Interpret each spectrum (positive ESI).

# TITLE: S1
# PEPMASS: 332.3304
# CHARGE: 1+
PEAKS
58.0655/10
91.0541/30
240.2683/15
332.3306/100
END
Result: Benzyl-dimethyl-tetradecylammonium, CCCCCCCCCCCCCC[N+](C)(C)Cc1ccccc1 or a close isomer (C23H42N, [M]+). Confidence 0.97. Eluted at 9.9 min.
Candidates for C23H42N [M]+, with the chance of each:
  Benzyl-dimethyl-tetradecylammonium, CCCCCCCCCCCCCC[N+](C)(C)Cc1ccccc1: 0.97
  something else: 0.03
Peak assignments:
  58.0655: C3H8N+
  91.0541: C7H7+
  240.2683: C16H34N+ (loss of C7H8)
  332.3306: precursor

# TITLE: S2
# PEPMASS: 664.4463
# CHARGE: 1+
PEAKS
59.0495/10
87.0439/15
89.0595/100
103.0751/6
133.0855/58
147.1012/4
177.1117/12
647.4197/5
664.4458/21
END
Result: Likely formula C30H62O14 ([M+NH4]+, ion C30H66NO14+). Confidence 0.97. Eluted at 4.8 min.
Peak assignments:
  59.0495: C3H7O+
  87.0439: C4H7O2+
  89.0595: C4H9O2+
  103.0751: C5H11O2+
  133.0855: C6H13O3+
  147.1012: C7H15O3+
  177.1117: C8H17O4+
  647.4197: C30H63O14+ (loss of NH3)
  664.4458: precursor

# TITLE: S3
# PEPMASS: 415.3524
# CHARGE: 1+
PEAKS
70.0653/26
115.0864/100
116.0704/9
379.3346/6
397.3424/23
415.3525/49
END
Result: Likely formula C23H46N2O4 ([M+H]+, ion C23H47N2O4+). Confidence 0.99. Eluted at 9.1 min.
Candidates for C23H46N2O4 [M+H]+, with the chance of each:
  3-hydroxyoctadecanoyl ornithine, CCCCCCCCCCCCCCCC(O)CC(=O)NC(CCCN)C(=O)O: 0.19
  something else: 0.81
Peak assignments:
  70.0653: C4H8N+
  115.0864: C5H11N2O+
  116.0704: C5H10NO2+
  397.3424: C23H45N2O3+ (loss of H2O)
  415.3525: precursor

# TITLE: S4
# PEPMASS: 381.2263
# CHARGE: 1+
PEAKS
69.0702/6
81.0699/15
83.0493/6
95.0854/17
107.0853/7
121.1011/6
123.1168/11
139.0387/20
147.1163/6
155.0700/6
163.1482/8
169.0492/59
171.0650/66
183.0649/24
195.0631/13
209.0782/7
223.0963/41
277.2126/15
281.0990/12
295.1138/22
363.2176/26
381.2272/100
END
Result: The ion is C21H33O6+. Confidence 0.93. Eluted at 6.9 min.
Peak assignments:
  69.0702: C5H9+
  81.0699: C6H9+
  83.0493: C5H7O+
  95.0854: C7H11+
  107.0853: C8H11+
  121.1011: C9H13+
  123.1168: C9H15+
  139.0387: C7H7O3+
  147.1163: C11H15+
  155.0700: C8H11O3+
  163.1482: C12H19+
  169.0492: C8H9O4+
  171.0650: C8H11O4+
  183.0649: C9H11O4+
  223.0963: C12H15O4+
  381.2272: precursor

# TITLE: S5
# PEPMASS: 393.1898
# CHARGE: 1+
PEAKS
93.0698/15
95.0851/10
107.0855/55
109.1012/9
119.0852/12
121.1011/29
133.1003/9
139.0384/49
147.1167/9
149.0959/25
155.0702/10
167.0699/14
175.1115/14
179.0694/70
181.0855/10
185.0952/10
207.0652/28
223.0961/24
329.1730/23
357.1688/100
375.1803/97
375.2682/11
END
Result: Likely formula C21H28O7 ([M+H]+, ion C21H29O7+). Confidence 0.82. Eluted at 6.1 min.
Peak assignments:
  93.0698: C7H9+
  95.0851: C7H11+
  107.0855: C8H11+
  109.1012: C8H13+
  119.0852: C9H11+
  121.1011: C9H13+
  133.1003: C10H13+
  139.0384: C7H7O3+
  147.1167: C11H15+
  149.0959: C10H13O+
  155.0702: C8H11O3+
  167.0699: C9H11O3+
  175.1115: C12H15O+
  179.0694: C10H11O3+
  181.0855: C10H13O3+
  185.0952: C13H13O+
  207.0652: C11H11O4+
  223.0961: C12H15O4+
  357.1688: C21H25O5+ (loss of 2 H2O)
  375.1803: C21H27O6+ (loss of H2O)

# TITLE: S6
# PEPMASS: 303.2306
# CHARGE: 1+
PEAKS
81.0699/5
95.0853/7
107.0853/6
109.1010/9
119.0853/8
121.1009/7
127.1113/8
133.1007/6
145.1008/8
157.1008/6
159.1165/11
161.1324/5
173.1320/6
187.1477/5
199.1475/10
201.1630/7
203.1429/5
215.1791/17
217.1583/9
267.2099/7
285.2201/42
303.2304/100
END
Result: The ion is C20H31O2+. Confidence 0.99. Eluted at 5.5 min.
Peak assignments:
  81.0699: C6H9+
  95.0853: C7H11+
  107.0853: C8H11+
  109.1010: C8H13+
  119.0853: C9H11+
  121.1009: C9H13+
  127.1113: C8H15O+
  133.1007: C10H13+
  145.1008: C11H13+
  157.1008: C12H13+
  159.1165: C12H15+
  161.1324: C12H17+
  173.1320: C13H17+
  187.1477: C14H19+
  199.1475: C15H19+
  201.1630: C15H21+
  203.1429: C14H19O+
  215.1791: C16H23+ (loss of C4H8O2)
  217.1583: C15H21O+ (loss of C5H10O)
  267.2099: C20H27+ (loss of 2 H2O)
  285.2201: C20H29O+ (loss of H2O)
  303.2304: precursor

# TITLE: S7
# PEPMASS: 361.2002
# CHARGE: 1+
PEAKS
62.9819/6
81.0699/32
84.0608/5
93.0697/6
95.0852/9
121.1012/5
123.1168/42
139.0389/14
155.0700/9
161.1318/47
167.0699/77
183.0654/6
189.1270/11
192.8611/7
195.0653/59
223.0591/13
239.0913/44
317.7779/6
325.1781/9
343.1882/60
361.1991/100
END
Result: The ion is C21H29O5+. Confidence 1.00. Eluted at 8.5 min.
Peak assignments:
  81.0699: C6H9+
  93.0697: C7H9+
  95.0852: C7H11+
  121.1012: C9H13+
  123.1168: C9H15+
  139.0389: C7H7O3+
  155.0700: C8H11O3+
  161.1318: C12H17+
  167.0699: C9H11O3+
  183.0654: C9H11O4+
  189.1270: C13H17O+
  195.0653: C10H11O4+
  223.0591: C11H11O5+
  239.0913: C12H15O5+
  361.1991: precursor

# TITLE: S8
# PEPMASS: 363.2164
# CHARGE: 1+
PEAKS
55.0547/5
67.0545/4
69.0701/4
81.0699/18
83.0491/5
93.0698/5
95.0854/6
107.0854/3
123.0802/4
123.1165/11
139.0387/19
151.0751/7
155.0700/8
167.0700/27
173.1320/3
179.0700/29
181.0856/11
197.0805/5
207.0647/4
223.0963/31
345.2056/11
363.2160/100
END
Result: The ion is C21H31O5+. Confidence 0.99. Eluted at 8.9 min.
Peak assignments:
  55.0547: C4H7+
  67.0545: C5H7+
  69.0701: C5H9+
  81.0699: C6H9+
  83.0491: C5H7O+
  93.0698: C7H9+
  95.0854: C7H11+
  107.0854: C8H11+
  123.0802: C8H11O+
  123.1165: C9H15+
  139.0387: C7H7O3+
  151.0751: C9H11O2+
  155.0700: C8H11O3+
  167.0700: C9H11O3+
  173.1320: C13H17+
  179.0700: C10H11O3+
  181.0856: C10H13O3+
  197.0805: C10H13O4+
  207.0647: C11H11O4+
  223.0963: C12H15O4+
  345.2056: C21H29O4+ (loss of H2O)
  363.2160: precursor

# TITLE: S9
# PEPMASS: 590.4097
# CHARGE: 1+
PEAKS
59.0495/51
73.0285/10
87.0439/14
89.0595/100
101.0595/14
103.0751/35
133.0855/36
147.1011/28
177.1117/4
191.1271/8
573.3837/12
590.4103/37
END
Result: Likely formula C27H56O12 ([M+NH4]+, ion C27H60NO12+). Confidence 0.97. Eluted at 4.8 min.
Peak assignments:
  59.0495: C3H7O+
  73.0285: C3H5O2+
  87.0439: C4H7O2+
  89.0595: C4H9O2+
  101.0595: C5H9O2+
  103.0751: C5H11O2+
  133.0855: C6H13O3+
  147.1011: C7H15O3+
  177.1117: C8H17O4+
  191.1271: C9H19O4+
  573.3837: C27H57O12+ (loss of NH3)
  590.4103: precursor

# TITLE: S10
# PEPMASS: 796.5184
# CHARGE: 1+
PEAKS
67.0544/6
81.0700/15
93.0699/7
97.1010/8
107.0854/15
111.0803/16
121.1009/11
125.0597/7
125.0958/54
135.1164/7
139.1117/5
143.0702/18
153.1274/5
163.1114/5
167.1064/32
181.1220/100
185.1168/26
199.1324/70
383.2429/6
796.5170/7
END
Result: Level 2: Trinactin | C43H70O12 | [M+NH4]+ | O1C2CCC1C(C)C(=O)OC(C)CC1CCC(O1)C(C)C(=O)OC(CC)CC1CCC(O1)C(C)C(=O)OC(CC)CC1CCC(O1)C(C)C(=O)OC(CC)C2. Eluted at 11.1 min.
Peak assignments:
  67.0544: C5H7+
  81.0700: C6H9+
  93.0699: C7H9+
  97.1010: C7H13+
  107.0854: C8H11+
  111.0803: C7H11O+
  121.1009: C9H13+
  125.0597: C7H9O2+
  125.0958: C8H13O+
  135.1164: C10H15+
  139.1117: C9H15O+
  143.0702: C7H11O3+
  153.1274: C10H17O+
  163.1114: C11H15O+
  167.1064: C10H15O2+
  181.1220: C11H17O2+
  185.1168: C10H17O3+
  199.1324: C11H19O3+
  383.2429: C21H35O6+
  796.5170: precursor

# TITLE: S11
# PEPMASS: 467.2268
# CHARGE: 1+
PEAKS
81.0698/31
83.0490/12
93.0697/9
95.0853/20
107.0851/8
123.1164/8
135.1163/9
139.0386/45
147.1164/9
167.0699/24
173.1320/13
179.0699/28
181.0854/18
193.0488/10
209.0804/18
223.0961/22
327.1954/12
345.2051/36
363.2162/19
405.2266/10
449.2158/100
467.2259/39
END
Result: Best ion formula, uncertain: C24H35O9+. Confidence 0.90. Eluted at 7.5 min.
Peak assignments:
  81.0698: C6H9+
  83.0490: C5H7O+
  93.0697: C7H9+
  95.0853: C7H11+
  107.0851: C8H11+
  123.1164: C9H15+
  135.1163: C10H15+
  139.0386: C7H7O3+
  147.1164: C11H15+
  167.0699: C9H11O3+
  173.1320: C13H17+
  179.0699: C10H11O3+
  181.0854: C10H13O3+
  193.0488: C10H9O4+
  209.0804: C11H13O4+
  223.0961: C12H15O4+
  327.1954: C21H27O3+
  345.2051: C21H29O4+
  363.2162: C21H31O5+
  405.2266: C23H33O6+ (loss of CH2O3)
  449.2158: C24H33O8+ (loss of H2O)
  467.2259: precursor

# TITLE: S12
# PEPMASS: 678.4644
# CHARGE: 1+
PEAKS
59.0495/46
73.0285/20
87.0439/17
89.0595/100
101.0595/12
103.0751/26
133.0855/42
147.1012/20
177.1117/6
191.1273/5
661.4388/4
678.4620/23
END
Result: Likely formula C31H64O14 ([M+NH4]+, ion C31H68NO14+). Likely class: Organooxygen compounds. Confidence 0.95. Eluted at 5.0 min.
Peak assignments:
  59.0495: C3H7O+
  73.0285: C3H5O2+
  87.0439: C4H7O2+
  89.0595: C4H9O2+
  101.0595: C5H9O2+
  103.0751: C5H11O2+
  133.0855: C6H13O3+
  147.1012: C7H15O3+
  177.1117: C8H17O4+
  191.1273: C9H19O4+
  678.4620: precursor

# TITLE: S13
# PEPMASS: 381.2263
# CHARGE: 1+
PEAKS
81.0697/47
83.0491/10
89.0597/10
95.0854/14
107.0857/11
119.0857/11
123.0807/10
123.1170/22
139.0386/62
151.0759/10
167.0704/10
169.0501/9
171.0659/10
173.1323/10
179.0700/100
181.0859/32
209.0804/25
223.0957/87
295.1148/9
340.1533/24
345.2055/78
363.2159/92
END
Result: The ion is C21H33O6+. Confidence 0.97. Eluted at 7.0 min.
Peak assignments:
  81.0697: C6H9+
  83.0491: C5H7O+
  95.0854: C7H11+
  107.0857: C8H11+
  119.0857: C9H11+
  123.0807: C8H11O+
  123.1170: C9H15+
  139.0386: C7H7O3+
  151.0759: C9H11O2+
  167.0704: C9H11O3+
  169.0501: C8H9O4+
  173.1323: C13H17+
  179.0700: C10H11O3+
  181.0859: C10H13O3+
  209.0804: C11H13O4+
  223.0957: C12H15O4+
  345.2055: C21H29O4+ (loss of 2 H2O)
  363.2159: C21H31O5+ (loss of H2O)

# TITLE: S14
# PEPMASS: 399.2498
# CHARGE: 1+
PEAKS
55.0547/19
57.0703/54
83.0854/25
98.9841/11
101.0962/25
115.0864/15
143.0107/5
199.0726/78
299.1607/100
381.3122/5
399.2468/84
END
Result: [M+H]+, C18H39O7P, CCCCOCCOP(=O)(OCCOCCCC)OCCOCCCC, Tri(butoxyethyl)phosphate [level 2]. Eluted at 9.4 min.
Peak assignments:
  55.0547: C4H7+
  57.0703: C4H9+
  83.0854: C6H11+
  98.9841: H4O4P+
  101.0962: C6H13O+
  143.0107: C2H8O5P+
  199.0726: C6H16O5P+
  299.1607: C12H28O6P+
  399.2468: precursor

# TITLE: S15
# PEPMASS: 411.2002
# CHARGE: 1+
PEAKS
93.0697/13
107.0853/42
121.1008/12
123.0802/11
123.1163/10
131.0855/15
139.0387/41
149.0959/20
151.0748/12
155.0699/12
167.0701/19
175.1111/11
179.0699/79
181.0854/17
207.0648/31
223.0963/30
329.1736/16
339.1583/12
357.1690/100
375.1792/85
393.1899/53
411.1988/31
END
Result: Likely formula C21H30O8 ([M+H]+, ion C21H31O8+). Confidence 0.83. Eluted at 4.9 min.
Peak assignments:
  93.0697: C7H9+
  107.0853: C8H11+
  121.1008: C9H13+
  123.0802: C8H11O+
  123.1163: C9H15+
  131.0855: C10H11+
  139.0387: C7H7O3+
  149.0959: C10H13O+
  151.0748: C9H11O2+
  155.0699: C8H11O3+
  167.0701: C9H11O3+
  175.1111: C12H15O+
  179.0699: C10H11O3+
  181.0854: C10H13O3+
  207.0648: C11H11O4+
  223.0963: C12H15O4+
  329.1736: C20H25O4+ (loss of CH6O4)
  339.1583: C21H23O4+ (loss of H8O4)
  357.1690: C21H25O5+ (loss of 3 H2O)
  375.1792: C21H27O6+ (loss of 2 H2O)
  393.1899: C21H29O7+ (loss of H2O)
  411.1988: precursor

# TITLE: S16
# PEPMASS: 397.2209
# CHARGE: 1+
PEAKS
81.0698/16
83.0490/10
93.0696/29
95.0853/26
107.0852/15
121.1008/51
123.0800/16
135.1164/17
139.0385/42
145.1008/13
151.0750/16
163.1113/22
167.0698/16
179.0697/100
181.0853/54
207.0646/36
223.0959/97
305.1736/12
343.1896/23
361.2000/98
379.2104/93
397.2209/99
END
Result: The ion is C21H33O7+. Confidence 0.99. Eluted at 4.8 min.
Peak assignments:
  81.0698: C6H9+
  83.0490: C5H7O+
  93.0696: C7H9+
  95.0853: C7H11+
  107.0852: C8H11+
  121.1008: C9H13+
  123.0800: C8H11O+
  135.1164: C10H15+
  139.0385: C7H7O3+
  145.1008: C11H13+
  151.0750: C9H11O2+
  163.1113: C11H15O+
  167.0698: C9H11O3+
  179.0697: C10H11O3+
  181.0853: C10H13O3+
  207.0646: C11H11O4+
  223.0959: C12H15O4+
  305.1736: C18H25O4+ (loss of C3H8O3)
  343.1896: C21H27O4+ (loss of 3 H2O)
  361.2000: C21H29O5+ (loss of 2 H2O)
  379.2104: C21H31O6+ (loss of H2O)
  397.2209: precursor

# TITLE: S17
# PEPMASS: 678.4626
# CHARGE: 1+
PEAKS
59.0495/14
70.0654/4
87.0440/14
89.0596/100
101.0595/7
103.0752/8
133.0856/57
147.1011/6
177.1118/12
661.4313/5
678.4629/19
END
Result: Likely formula C31H64O14 ([M+NH4]+, ion C31H68NO14+). Confidence 0.94. Eluted at 5.2 min.
Peak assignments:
  59.0495: C3H7O+
  87.0440: C4H7O2+
  89.0596: C4H9O2+
  101.0595: C5H9O2+
  103.0752: C5H11O2+
  133.0856: C6H13O3+
  147.1011: C7H15O3+
  177.1118: C8H17O4+
  678.4629: precursor

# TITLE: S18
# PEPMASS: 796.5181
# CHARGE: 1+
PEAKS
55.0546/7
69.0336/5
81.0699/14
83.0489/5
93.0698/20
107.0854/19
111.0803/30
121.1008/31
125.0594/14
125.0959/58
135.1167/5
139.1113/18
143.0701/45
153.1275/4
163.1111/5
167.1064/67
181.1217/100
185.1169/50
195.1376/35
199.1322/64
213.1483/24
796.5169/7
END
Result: [M+NH4]+ of C43H70O12. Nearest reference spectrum Trinactin, CCC1CC2CCC(O2)C(C)C(=O)OC(CC)CC2CCC(O2)C(C)C(=O)OC(CC)CC2CCC(O2)C(C)C(=O)OC(C)CC2CCC(O2)C(C)C(=O)O1; the fit is partial, so an isomer is as likely. Eluted at 10.9 min.
Peak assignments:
  55.0546: C4H7+
  69.0336: C4H5O+
  81.0699: C6H9+
  83.0489: C5H7O+
  93.0698: C7H9+
  107.0854: C8H11+
  111.0803: C7H11O+
  121.1008: C9H13+
  125.0594: C7H9O2+
  125.0959: C8H13O+
  135.1167: C10H15+
  139.1113: C9H15O+
  143.0701: C7H11O3+
  153.1275: C10H17O+
  163.1111: C11H15O+
  167.1064: C10H15O2+
  181.1217: C11H17O2+
  185.1169: C10H17O3+
  199.1322: C11H19O3+
  796.5169: precursor

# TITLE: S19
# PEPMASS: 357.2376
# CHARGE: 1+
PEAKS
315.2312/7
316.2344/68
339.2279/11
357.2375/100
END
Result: Formula only (level 4): C18H32N2O5, [M+H]+. Eluted at 10.5 min.
Peak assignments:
  339.2279: C18H31N2O4+ (loss of H2O)
  357.2375: precursor

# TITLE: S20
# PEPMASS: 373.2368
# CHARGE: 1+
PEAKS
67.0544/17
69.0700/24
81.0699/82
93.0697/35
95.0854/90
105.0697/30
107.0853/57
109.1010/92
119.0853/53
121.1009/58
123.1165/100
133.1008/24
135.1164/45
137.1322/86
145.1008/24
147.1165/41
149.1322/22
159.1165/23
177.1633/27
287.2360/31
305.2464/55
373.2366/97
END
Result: The ion is C23H33O4+. Confidence 0.91. Eluted at 7.9 min.
Peak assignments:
  67.0544: C5H7+
  69.0700: C5H9+
  81.0699: C6H9+
  93.0697: C7H9+
  95.0854: C7H11+
  105.0697: C8H9+
  107.0853: C8H11+
  109.1010: C8H13+
  119.0853: C9H11+
  121.1009: C9H13+
  123.1165: C9H15+
  133.1008: C10H13+
  135.1164: C10H15+
  137.1322: C10H17+
  145.1008: C11H13+
  147.1165: C11H15+
  149.1322: C11H17+
  159.1165: C12H15+
  177.1633: C13H21+
  287.2360: C20H31O+ (loss of C3H2O3)
  373.2366: precursor

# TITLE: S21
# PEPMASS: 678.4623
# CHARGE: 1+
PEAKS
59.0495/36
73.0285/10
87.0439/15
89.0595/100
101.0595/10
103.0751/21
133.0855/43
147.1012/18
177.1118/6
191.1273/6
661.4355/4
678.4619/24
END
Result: Likely formula C31H64O14 ([M+NH4]+, ion C31H68NO14+). Confidence 0.95. Eluted at 5.0 min.
Peak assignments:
  59.0495: C3H7O+
  73.0285: C3H5O2+
  87.0439: C4H7O2+
  89.0595: C4H9O2+
  101.0595: C5H9O2+
  103.0751: C5H11O2+
  133.0855: C6H13O3+
  147.1012: C7H15O3+
  177.1118: C8H17O4+
  191.1273: C9H19O4+
  661.4355: C31H65O14+ (loss of NH3)
  678.4619: precursor

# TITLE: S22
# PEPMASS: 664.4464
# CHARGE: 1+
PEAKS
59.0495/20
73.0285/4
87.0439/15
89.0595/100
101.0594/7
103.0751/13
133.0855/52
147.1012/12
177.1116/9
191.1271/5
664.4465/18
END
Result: Likely formula C30H62O14 ([M+NH4]+, ion C30H66NO14+). Confidence 0.97. Eluted at 4.7 min.
Peak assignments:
  59.0495: C3H7O+
  73.0285: C3H5O2+
  87.0439: C4H7O2+
  89.0595: C4H9O2+
  101.0594: C5H9O2+
  103.0751: C5H11O2+
  133.0855: C6H13O3+
  147.1012: C7H15O3+
  177.1116: C8H17O4+
  191.1271: C9H19O4+
  664.4465: precursor

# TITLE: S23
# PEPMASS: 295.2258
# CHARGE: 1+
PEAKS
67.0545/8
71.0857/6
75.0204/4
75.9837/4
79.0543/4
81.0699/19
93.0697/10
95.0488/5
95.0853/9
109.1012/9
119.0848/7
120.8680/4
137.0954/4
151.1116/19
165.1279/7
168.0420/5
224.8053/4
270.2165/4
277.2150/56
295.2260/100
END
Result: The ion is C18H31O3+. Confidence 0.99. Eluted at 9.5 min.
Peak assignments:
  67.0545: C5H7+
  71.0857: C5H11+
  79.0543: C6H7+
  81.0699: C6H9+
  93.0697: C7H9+
  95.0488: C6H7O+
  95.0853: C7H11+
  109.1012: C8H13+
  119.0848: C9H11+
  137.0954: C9H13O+
  151.1116: C10H15O+
  165.1279: C11H17O+
  277.2150: C18H29O2+ (loss of H2O)
  295.2260: precursor

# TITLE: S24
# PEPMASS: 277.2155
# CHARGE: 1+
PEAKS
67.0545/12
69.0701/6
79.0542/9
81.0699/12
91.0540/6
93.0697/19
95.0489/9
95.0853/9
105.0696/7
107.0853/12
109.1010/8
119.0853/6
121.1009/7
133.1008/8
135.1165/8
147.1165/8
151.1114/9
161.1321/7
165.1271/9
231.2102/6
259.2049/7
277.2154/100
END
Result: The ion is C18H29O2+. Confidence 1.00. Eluted at 9.4 min.
Peak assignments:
  67.0545: C5H7+
  69.0701: C5H9+
  79.0542: C6H7+
  81.0699: C6H9+
  91.0540: C7H7+
  93.0697: C7H9+
  95.0489: C6H7O+
  95.0853: C7H11+
  105.0696: C8H9+
  107.0853: C8H11+
  109.1010: C8H13+
  119.0853: C9H11+
  121.1009: C9H13+
  133.1008: C10H13+
  135.1165: C10H15+
  147.1165: C11H15+
  151.1114: C10H15O+
  161.1321: C12H17+
  165.1271: C11H17O+
  231.2102: C17H27+ (loss of CH2O2)
  259.2049: C18H27O+ (loss of H2O)
  277.2154: precursor

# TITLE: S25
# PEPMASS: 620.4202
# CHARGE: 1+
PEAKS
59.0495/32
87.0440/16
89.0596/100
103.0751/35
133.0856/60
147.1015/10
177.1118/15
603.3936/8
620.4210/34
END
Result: Likely formula C28H58O13 ([M+NH4]+, ion C28H62NO13+). Likely class: Organooxygen compounds. Confidence 0.95. Eluted at 4.7 min.
Peak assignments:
  59.0495: C3H7O+
  87.0440: C4H7O2+
  89.0596: C4H9O2+
  103.0751: C5H11O2+
  133.0856: C6H13O3+
  147.1015: C7H15O3+
  177.1118: C8H17O4+
  603.3936: C28H59O13+ (loss of NH3)
  620.4210: precursor

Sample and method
Listed for the study as a whole: Phaeomoniella chlamydospora, Phaeoacremonium aleophilum, Eutypa lata
Acquired on: Q Exactive
Study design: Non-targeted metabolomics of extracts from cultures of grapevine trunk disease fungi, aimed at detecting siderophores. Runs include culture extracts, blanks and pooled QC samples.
Run details: material: fungal culture extract
Project: Fungal Siderophores
Tags: Wine, Fungus, Siderophore
